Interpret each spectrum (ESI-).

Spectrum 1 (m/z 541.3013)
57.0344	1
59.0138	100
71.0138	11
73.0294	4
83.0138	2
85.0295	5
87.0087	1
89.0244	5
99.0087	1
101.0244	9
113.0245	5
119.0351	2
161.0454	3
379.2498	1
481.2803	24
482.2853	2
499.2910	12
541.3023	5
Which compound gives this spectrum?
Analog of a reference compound (C=C1C(OC2OC(CO)C(O)C(O)C2O)CC2C(C)(C)C(O)CCC2(C)C1CCC(C)=CCOC(=O)CC(=O)O); mass difference -27.9949, -CO. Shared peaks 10, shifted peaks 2. So [M-H]- of C28H46O10. Treat the relationship as a lead only. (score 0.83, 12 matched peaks). Energy setting: 27.5.
Annotated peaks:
541.3023 precursor
161.0454 C6H9O5-
119.0351 C4H7O4-
113.0245 C5H5O3-
101.0244 C4H5O3-
99.0087 C4H3O3-
89.0244 C3H5O3-
87.0087 C3H3O3-
85.0295 C4H5O2-
83.0138 C4H3O2-
73.0294 C3H5O2-
71.0138 C3H3O2-
59.0138 C2H3O2-
57.0344 C3H5O-

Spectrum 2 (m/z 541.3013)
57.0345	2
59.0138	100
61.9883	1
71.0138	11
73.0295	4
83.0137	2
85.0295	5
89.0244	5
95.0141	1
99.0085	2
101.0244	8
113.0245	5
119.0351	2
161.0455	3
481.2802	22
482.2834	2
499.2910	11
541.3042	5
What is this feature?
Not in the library, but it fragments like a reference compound (C=C1C(OC2OC(CO)C(O)C(O)C2O)CC2C(C)(C)C(O)CCC2(C)C1CCC(C)=CCOC(=O)CC(=O)O) offset by -27.9949 = -CO. 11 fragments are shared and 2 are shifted. So [M-H]- of C28H46O10. The scaffold is a hypothesis. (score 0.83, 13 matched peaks). Energy setting: 27.5.
Annotated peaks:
541.3042 precursor
161.0455 C6H9O5-
119.0351 C4H7O4-
113.0245 C5H5O3-
101.0244 C4H5O3-
99.0085 C4H3O3-
95.0141 C5H3O2-
89.0244 C3H5O3-
85.0295 C4H5O2-
83.0137 C4H3O2-
73.0295 C3H5O2-
71.0138 C3H3O2-
59.0138 C2H3O2-
57.0345 C3H5O-

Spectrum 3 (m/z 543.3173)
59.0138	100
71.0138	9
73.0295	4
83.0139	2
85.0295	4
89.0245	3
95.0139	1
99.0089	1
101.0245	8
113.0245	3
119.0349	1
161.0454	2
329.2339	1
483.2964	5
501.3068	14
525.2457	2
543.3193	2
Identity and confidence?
Level 3: related to the [M+HCOO]- ion of Darutoside, CC1(C(O)CO)C=C2CCC3C(C)(C)C(OC4OC(CO)C(O)C(O)C4O)CCC3(C)C2CC1, with +CH2 (+14.0157 Da). (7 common, 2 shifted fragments) So [M+HCOO]- of C27H46O8. Likely change: one more CH2 (methylated form or homolog). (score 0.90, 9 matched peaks). Energy setting: 27.5.
Annotated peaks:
543.3193 precursor
161.0454 C6H9O5-
113.0245 C5H5O3-
101.0245 C4H5O3-
85.0295 C4H5O2-
83.0139 C4H3O2-
73.0295 C3H5O2-
71.0138 C3H3O2-
59.0138 C2H3O2-

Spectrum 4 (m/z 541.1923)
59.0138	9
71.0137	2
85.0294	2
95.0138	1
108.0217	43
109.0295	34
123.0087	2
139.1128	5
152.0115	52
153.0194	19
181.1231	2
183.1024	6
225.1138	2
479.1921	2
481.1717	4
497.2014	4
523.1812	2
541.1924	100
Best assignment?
C25H33O13-; most likely C25H34O13 as [M-H]-. No structure assigned. Confidence 0.99. Energy setting: 27.5.
Annotated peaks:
541.1924 precursor
481.1717 C23H29O11- loss of C2H4O2
183.1024 C10H15O3-
153.0194 C7H5O4-
152.0115 C7H4O4-•
139.1128 C9H15O-
109.0295 C6H5O2-
108.0217 C6H4O2-•
85.0294 C4H5O2-
59.0138 C2H3O2-

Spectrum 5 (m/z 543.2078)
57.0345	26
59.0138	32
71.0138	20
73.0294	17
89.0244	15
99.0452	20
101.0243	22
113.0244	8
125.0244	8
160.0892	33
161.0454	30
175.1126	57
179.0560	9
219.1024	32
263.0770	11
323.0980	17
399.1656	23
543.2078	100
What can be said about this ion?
The ion is C25H35O13-. Confidence 1.00. Energy setting: 27.5.
Annotated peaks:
543.2078 precursor
179.0560 C6H11O6-
175.1126 C12H15O-
161.0454 C6H9O5-
160.0892 C11H12O-•
125.0244 C6H5O3-
113.0244 C5H5O3-
101.0243 C4H5O3-
99.0452 C5H7O2-
89.0244 C3H5O3-
73.0294 C3H5O2-
71.0138 C3H3O2-
59.0138 C2H3O2-
57.0345 C3H5O-

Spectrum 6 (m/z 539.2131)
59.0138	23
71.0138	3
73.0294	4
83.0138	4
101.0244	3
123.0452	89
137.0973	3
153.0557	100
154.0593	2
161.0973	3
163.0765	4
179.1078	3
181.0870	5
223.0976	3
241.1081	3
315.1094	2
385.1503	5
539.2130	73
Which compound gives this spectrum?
C26H35O12-; most likely C26H36O12 as [M-H]-. No structure assigned. Confidence 0.99. Energy setting: 27.5.
Annotated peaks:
539.2130 precursor
181.0870 C10H13O3-
153.0557 C8H9O3-
123.0452 C7H7O2-
59.0138 C2H3O2-

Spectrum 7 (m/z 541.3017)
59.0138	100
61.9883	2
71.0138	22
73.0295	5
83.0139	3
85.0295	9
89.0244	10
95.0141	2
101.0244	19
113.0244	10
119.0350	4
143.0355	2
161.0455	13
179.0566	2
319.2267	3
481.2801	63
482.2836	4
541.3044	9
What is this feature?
The ion is C28H45O10-. Confidence 0.99. Energy setting: 27.5.
Annotated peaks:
541.3044 precursor
161.0455 C6H9O5-
119.0350 C4H7O4-
113.0244 C5H5O3-
101.0244 C4H5O3-
89.0244 C3H5O3-
85.0295 C4H5O2-
73.0295 C3H5O2-
71.0138 C3H3O2-
59.0138 C2H3O2-

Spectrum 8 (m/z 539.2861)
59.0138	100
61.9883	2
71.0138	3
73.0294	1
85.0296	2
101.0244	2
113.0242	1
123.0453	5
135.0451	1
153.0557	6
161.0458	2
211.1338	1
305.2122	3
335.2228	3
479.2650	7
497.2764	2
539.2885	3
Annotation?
C28H43O10-; most likely C28H44O10 as [M-H]-. No structure assigned. Confidence 0.95. Energy setting: 27.5.
Annotated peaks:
539.2885 precursor
153.0557 C8H9O3-
123.0453 C7H7O2-
59.0138 C2H3O2-

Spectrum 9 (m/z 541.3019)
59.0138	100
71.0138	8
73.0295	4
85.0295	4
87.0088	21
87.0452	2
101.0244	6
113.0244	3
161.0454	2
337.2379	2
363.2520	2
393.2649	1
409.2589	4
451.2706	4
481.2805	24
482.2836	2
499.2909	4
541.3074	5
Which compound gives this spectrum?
The ion is C28H45O10-. Confidence 0.99. Energy setting: 27.5.
Annotated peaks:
541.3074 precursor
101.0244 C4H5O3-
87.0088 C3H3O3-
85.0295 C4H5O2-
71.0138 C3H3O2-
59.0138 C2H3O2-

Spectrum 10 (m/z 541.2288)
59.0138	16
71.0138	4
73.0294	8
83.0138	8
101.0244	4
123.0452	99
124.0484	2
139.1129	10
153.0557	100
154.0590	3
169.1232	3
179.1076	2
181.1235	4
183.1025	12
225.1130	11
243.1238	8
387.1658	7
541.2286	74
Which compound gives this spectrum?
C26H37O12-; most likely C26H38O12 as [M-H]-. No structure assigned. Confidence 0.94. Energy setting: 27.5.
Annotated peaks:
541.2286 precursor
243.1238 C12H19O5-
183.1025 C10H15O3-
153.0557 C8H9O3-
139.1129 C9H15O-
123.0452 C7H7O2-
83.0138 C4H3O2-
73.0294 C3H5O2-
59.0138 C2H3O2-

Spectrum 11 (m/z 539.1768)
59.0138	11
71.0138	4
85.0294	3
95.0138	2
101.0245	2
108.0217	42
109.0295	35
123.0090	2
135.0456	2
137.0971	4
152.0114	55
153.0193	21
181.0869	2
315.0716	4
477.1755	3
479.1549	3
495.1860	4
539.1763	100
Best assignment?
C25H31O13-; most likely C25H32O13 as [M-H]-. No structure assigned. Confidence 0.99. Energy setting: 27.5.
Annotated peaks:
539.1763 precursor
181.0869 C10H13O3-
153.0193 C7H5O4-
152.0114 C7H4O4-•
137.0971 C9H13O-
135.0456 C8H7O2-
109.0295 C6H5O2-
108.0217 C6H4O2-•
95.0138 C5H3O2-
85.0294 C4H5O2-
71.0138 C3H3O2-
59.0138 C2H3O2-

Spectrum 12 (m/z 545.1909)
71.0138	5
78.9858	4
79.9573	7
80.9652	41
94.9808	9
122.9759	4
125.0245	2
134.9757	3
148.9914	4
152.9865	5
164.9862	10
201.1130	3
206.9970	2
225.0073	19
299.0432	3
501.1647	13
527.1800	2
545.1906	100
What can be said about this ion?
C21H37O14S-; most likely C21H38O14S as [M-H]-. No structure assigned. Confidence 0.99. Energy setting: 27.5.
Annotated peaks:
545.1906 precursor
225.0073 C6H9O7S-
206.9970 C6H7O6S-
201.1130 C10H17O4-
164.9862 C4H5O5S-
152.9865 C3H5O5S-
148.9914 C4H5O4S-
134.9757 C3H3O4S-
125.0245 C6H5O3-
122.9759 C2H3O4S-
94.9808 CH3O3S-
80.9652 HO3S-
78.9858 CH3O2S-
71.0138 C3H3O2-

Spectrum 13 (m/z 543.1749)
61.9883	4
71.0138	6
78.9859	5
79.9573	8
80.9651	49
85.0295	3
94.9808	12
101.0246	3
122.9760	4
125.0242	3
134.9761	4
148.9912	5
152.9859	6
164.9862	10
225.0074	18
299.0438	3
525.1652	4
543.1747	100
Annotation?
C21H35O14S-; most likely C21H36O14S as [M-H]-. No structure assigned. Confidence 0.96. Energy setting: 27.5.
Annotated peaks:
543.1747 precursor
525.1652 C21H33O13S- loss of H2O
225.0074 C6H9O7S-
164.9862 C4H5O5S-
152.9859 C3H5O5S-
148.9912 C4H5O4S-
134.9761 C3H3O4S-
125.0242 C6H5O3-
122.9760 C2H3O4S-
101.0246 C4H5O3-
94.9808 CH3O3S-
85.0295 C4H5O2-
80.9651 HO3S-
78.9859 CH3O2S-
71.0138 C3H3O2-

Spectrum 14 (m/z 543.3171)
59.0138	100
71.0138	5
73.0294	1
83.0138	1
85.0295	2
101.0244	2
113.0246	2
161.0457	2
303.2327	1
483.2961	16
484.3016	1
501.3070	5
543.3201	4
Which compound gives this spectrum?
The ion is C28H47O10-. Confidence 1.00. Energy setting: 27.5.
Annotated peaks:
543.3201 precursor
71.0138 C3H3O2-
59.0138 C2H3O2-

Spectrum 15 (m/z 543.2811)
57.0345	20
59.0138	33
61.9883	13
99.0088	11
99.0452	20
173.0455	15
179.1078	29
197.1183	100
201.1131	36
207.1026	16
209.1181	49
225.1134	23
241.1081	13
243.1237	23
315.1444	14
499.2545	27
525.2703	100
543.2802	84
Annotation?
The ion is C27H43O11-. Confidence 0.94. Energy setting: 27.5.
Annotated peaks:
543.2802 precursor
243.1237 C12H19O5-
241.1081 C12H17O5-
225.1134 C12H17O4-
209.1181 C12H17O3-
207.1026 C12H15O3-
201.1131 C10H17O4-
197.1183 C11H17O3-
179.1078 C11H15O2-
173.0455 C7H9O5-
99.0452 C5H7O2-
99.0088 C4H3O3-
59.0138 C2H3O2-
57.0345 C3H5O-

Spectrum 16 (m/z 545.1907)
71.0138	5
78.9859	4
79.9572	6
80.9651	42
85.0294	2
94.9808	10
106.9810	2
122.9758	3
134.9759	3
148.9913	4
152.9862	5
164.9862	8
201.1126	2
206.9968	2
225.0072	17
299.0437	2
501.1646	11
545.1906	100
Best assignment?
C21H37O14S-; most likely C21H38O14S as [M-H]-. No structure assigned. Confidence 0.99. Energy setting: 27.5.
Annotated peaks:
545.1906 precursor
206.9968 C6H7O6S-
164.9862 C4H5O5S-
152.9862 C3H5O5S-
148.9913 C4H5O4S-
134.9759 C3H3O4S-
122.9758 C2H3O4S-
106.9810 C2H3O3S-
94.9808 CH3O3S-
85.0294 C4H5O2-
80.9651 HO3S-
78.9859 CH3O2S-
71.0138 C3H3O2-

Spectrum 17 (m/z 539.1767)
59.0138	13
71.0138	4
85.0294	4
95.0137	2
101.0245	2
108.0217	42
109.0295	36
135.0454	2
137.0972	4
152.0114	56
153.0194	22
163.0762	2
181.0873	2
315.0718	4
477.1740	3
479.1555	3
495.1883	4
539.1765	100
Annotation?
C25H31O13-; most likely C25H32O13 as [M-H]-. No structure assigned. Confidence 0.99. Energy setting: 27.5.
Annotated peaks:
539.1765 precursor
495.1883 C24H31O11- loss of CO2
181.0873 C10H13O3-
153.0194 C7H5O4-
152.0114 C7H4O4-•
137.0972 C9H13O-
109.0295 C6H5O2-
108.0217 C6H4O2-•
101.0245 C4H5O3-
85.0294 C4H5O2-
71.0138 C3H3O2-
59.0138 C2H3O2-

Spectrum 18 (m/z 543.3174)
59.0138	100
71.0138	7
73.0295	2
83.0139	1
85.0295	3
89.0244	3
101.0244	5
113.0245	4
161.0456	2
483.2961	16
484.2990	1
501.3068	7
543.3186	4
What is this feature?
Level 3: related to the [M+HCOO]- ion of Darutoside, CC1(C(O)CO)C=C2CCC3C(C)(C)C(OC4OC(CO)C(O)C(O)C4O)CCC3(C)C2CC1, with +CH2 (+14.0157 Da). 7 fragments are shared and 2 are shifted. That gives C27H46O8 ([M+HCOO]-). Likely change: one more CH2 (methylated form or homolog). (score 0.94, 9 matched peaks). Energy setting: 27.5.
Annotated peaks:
543.3186 precursor
161.0456 C6H9O5-
113.0245 C5H5O3-
101.0244 C4H5O3-
85.0295 C4H5O2-
83.0139 C4H3O2-
73.0295 C3H5O2-
71.0138 C3H3O2-
59.0138 C2H3O2-

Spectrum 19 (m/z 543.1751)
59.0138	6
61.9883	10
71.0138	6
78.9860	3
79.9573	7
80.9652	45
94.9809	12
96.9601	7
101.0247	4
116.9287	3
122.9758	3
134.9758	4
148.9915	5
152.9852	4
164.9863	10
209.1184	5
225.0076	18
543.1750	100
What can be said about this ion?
The ion is C21H35O14S-. Confidence 0.99. Energy setting: 27.5.
Annotated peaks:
543.1750 precursor
225.0076 C6H9O7S-
209.1184 C12H17O3-
164.9863 C4H5O5S-
148.9915 C4H5O4S-
134.9758 C3H3O4S-
122.9758 C2H3O4S-
101.0247 C4H5O3-
96.9601 HO4S-
94.9809 CH3O3S-
80.9652 HO3S-
78.9860 CH3O2S-
71.0138 C3H3O2-
59.0138 C2H3O2-

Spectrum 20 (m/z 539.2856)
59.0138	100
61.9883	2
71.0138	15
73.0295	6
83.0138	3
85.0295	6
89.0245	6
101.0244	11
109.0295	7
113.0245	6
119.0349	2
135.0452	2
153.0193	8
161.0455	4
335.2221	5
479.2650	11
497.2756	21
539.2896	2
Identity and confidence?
The ion is C28H43O10-. Confidence 0.99. Energy setting: 27.5.
Annotated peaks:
539.2896 precursor
161.0455 C6H9O5-
153.0193 C7H5O4-
113.0245 C5H5O3-
109.0295 C6H5O2-
101.0244 C4H5O3-
89.0245 C3H5O3-
85.0295 C4H5O2-
73.0295 C3H5O2-
71.0138 C3H3O2-
59.0138 C2H3O2-

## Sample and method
Study organism: Canna indica
MS platform: Q Exactive
Study: Reference metabolome of Canna indica, several tissues, redundant spectra removed
